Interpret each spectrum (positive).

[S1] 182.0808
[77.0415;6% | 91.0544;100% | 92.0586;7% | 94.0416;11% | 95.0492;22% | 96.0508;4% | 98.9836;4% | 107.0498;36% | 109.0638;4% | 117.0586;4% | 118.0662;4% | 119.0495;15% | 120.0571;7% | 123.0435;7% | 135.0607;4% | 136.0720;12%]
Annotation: The ion is C9H12NO3+. Confidence 1.00. Eluted at 22 s.
Fragment ions: 91.0544: C7H7+; 94.0416: C6H6O+•; 95.0492: C6H7O+; 107.0498: C7H7O+; 119.0495: C8H7O+; 123.0435: C7H7O2+

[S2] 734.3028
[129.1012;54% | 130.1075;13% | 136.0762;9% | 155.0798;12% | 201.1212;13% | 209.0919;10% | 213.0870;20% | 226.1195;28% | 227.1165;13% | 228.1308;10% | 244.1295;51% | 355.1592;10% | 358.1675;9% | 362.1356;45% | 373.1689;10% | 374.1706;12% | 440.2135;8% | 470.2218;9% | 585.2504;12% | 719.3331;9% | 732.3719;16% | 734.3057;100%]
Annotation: Best formula C35H40FN9O8 as [M+H]+; not identified further. Eluted at 174 s.
Fragment ions: 129.1012: C6H13N2O+; 155.0798: C5H9N5O+•; 226.1195: C7H17FN3O4+; 734.3057: C35H41FN9O8+ (precursor)

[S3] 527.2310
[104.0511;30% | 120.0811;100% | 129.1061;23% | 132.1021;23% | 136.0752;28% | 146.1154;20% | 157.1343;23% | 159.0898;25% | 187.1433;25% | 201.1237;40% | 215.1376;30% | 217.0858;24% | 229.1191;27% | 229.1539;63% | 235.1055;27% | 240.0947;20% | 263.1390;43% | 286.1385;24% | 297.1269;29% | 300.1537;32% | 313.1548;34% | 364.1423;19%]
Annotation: Best formula C25H28F2N8O3 as [M+H]+; not identified further. Eluted at 234 s.
Fragment ions: 104.0511: C4H7FNO+; 129.1061: C8H14F+; 132.1021: C6H14NO2+; 136.0752: C8H10NO+; 187.1433: C9H19N2O2+; 201.1237: C9H17N2O3+; 229.1191: C11H13N6+; 229.1539: C11H21N2O3+; 240.0947: C11H12F2N3O+; 286.1385: C18H18F2N+; 300.1537: C16H22F2O3+•

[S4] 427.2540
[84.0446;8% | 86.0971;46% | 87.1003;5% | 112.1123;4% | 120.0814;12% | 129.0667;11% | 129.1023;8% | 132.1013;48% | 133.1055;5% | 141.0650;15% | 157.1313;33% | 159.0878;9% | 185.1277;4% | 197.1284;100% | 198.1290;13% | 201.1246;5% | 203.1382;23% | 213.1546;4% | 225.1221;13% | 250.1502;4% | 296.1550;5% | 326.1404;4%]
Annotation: Ion C20H35N4O6+, likely [M+H]+ of C20H34N4O6; structure open. Class: Polypeptides. Confidence 0.94. Eluted at 241 s.
Fragment ions: 84.0446: C4H6NO+; 86.0971: C5H12N+; 112.1123: C7H14N+; 120.0814: C8H10N+; 129.1023: C6H13N2O+; 132.1013: C6H14NO2+; 141.0650: C6H9N2O2+; 159.0878: C5H11N4O2+; 185.1277: C9H17N2O2+; 197.1284: C10H17N2O2+; 203.1382: C9H19N2O3+; 225.1221: C11H17N2O3+

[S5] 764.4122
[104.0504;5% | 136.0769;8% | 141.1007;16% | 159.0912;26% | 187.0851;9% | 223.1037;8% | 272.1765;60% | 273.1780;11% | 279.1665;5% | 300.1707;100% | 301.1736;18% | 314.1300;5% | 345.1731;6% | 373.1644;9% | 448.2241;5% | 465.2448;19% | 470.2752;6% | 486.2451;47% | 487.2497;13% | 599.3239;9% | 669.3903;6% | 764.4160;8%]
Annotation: Ion C43H54N7O6+, likely [M+H]+ of C43H53N7O6; structure open. Confidence 0.92. Eluted at 320 s.
Fragment ions: 159.0912: C10H11N2+; 223.1037: C6H15N4O5+; 272.1765: C18H24O2+•; 279.1665: C10H23N4O5+; 300.1707: C17H22N3O2+; 448.2241: C27H26N7+; 465.2448: C21H33N6O6+; 470.2752: C25H36N5O4+; 486.2451: C23H32N7O5+; 764.4160: C43H54N7O6+ (precursor)

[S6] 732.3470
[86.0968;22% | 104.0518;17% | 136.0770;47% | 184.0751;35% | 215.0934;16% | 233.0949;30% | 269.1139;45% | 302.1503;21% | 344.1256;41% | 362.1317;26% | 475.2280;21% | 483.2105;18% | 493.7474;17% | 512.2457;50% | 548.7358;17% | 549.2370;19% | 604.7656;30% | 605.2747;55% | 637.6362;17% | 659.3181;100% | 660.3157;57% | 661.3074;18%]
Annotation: Level 4: C39H44F3N7O4 | [M+H]+. Eluted at 349 s.
Fragment ions: 86.0968: C5H12N+; 136.0770: C5H11FNO2+; 215.0934: C8H12FN4O2+; 659.3181: C38H42F3N4O3+; 660.3157: C37H41F3N5O3+

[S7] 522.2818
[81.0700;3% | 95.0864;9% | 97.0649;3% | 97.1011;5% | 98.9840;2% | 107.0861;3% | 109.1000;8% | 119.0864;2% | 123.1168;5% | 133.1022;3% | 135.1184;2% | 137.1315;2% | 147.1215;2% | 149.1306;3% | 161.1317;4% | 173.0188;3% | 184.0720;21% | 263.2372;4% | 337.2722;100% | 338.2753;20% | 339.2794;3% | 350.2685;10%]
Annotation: Lipid LPS 18:2 (C24H44NO9P, [M+H]+); chains and positions are not fixed. Confidence 0.94. Eluted at 382 s.
Fragment ions: 97.1011: C7H13+; 109.1000: C8H13+; 123.1168: C9H15+; 161.1317: C12H17+; 184.0720: C5H15NO4P+; 337.2722: C21H37O3+; 350.2685: C21H36NO3+

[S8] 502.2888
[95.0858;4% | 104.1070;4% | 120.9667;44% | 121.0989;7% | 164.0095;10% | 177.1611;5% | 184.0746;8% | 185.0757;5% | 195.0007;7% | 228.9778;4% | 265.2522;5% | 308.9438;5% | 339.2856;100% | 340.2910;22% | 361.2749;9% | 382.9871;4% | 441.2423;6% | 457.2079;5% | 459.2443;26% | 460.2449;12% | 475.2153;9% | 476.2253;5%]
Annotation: The ion is C23H46NNaO7P+. Confidence 0.99. Eluted at 408 s.
Fragment ions: 95.0858: C7H11+; 184.0746: C12H10NO+; 265.2522: C18H33O+; 339.2856: C19H40NaO3+

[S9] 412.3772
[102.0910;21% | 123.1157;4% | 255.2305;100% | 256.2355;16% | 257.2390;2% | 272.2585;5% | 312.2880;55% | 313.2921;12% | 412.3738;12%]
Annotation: Ion C25H50NO3+, likely [M+H]+ of C25H49NO3; structure open. Class: Fatty Acyls. Confidence 0.92. Eluted at 427 s.
Ranked candidates for C25H49NO3 [M+H]+: 0.20 CCCCCCCCCCCCCC(=O)OCCN1C(C)(C)CC(O)CC1(C)C (in silico); 0.80 not listed
Fragment ions: 102.0910: C5H12NO+; 255.2305: C16H31O2+; 272.2585: C16H34NO2+; 312.2880: C19H38NO2+; 412.3738: C25H50NO3+ (precursor)

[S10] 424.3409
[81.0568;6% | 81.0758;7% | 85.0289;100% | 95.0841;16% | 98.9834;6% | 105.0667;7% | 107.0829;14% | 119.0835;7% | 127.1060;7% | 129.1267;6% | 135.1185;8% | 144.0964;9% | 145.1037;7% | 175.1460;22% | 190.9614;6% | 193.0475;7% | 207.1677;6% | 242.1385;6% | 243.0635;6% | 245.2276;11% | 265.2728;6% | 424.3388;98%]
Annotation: The ion is C25H46NO4+. Confidence 0.97. Eluted at 429 s.
Fragment ions: 85.0289: C4H5O2+; 129.1267: C8H17O+; 242.1385: C12H20NO4+; 424.3388: C25H46NO4+ (precursor)

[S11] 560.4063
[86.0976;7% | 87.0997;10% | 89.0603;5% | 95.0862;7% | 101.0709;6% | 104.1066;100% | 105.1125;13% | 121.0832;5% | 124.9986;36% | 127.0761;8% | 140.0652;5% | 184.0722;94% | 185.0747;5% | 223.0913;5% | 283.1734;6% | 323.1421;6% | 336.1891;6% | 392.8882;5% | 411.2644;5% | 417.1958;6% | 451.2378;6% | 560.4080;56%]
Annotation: The ion is C30H59NO6P+. Confidence 0.93. Eluted at 448 s.
Fragment ions: 95.0862: C7H11+; 104.1066: C5H14NO+; 124.9986: C2H6O4P+; 184.0722: C5H15NO4P+; 560.4080: C30H59NO6P+ (precursor)

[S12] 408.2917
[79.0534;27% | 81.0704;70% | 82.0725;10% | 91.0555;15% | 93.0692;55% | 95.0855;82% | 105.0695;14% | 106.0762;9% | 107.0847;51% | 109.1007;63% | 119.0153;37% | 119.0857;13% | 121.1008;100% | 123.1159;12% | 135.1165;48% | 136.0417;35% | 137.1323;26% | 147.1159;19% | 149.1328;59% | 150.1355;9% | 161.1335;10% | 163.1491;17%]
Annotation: Ion C24H42NO2S+, likely [M+H]+ of C24H41NO2S; structure open. Class: Prenol lipids. Confidence 0.95. Eluted at 454 s.
Ranked candidates for C24H41NO2S [M+H]+: 0.20 COC(=O)C(CS)NCC=C(C)CCC=C(C)CCC=C(C)CCC=C(C)C; 0.80 not listed
Fragment ions: 79.0534: C6H7+; 81.0704: C6H9+; 93.0692: C7H9+; 95.0855: C7H11+; 105.0695: C8H9+; 107.0847: C8H11+; 109.1007: C8H13+; 119.0153: C4H7O2S+; 119.0857: C9H11+; 121.1008: C9H13+; 123.1159: C9H15+; 135.1165: C10H15+; 136.0417: C4H10NO2S+; 137.1323: C10H17+; 147.1159: C11H15+; 149.1328: C11H17+

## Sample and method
Organism: Homo sapiens
MS platform: maXis
Sample: clinical group: cystic fibrosis; method: Bruker maXis Impact II, C18 reversed-phase LC-MS/MS; extract: ethyl acetate and methanol; material: sputum
Data set: Longitudinal CF Sputum Samples
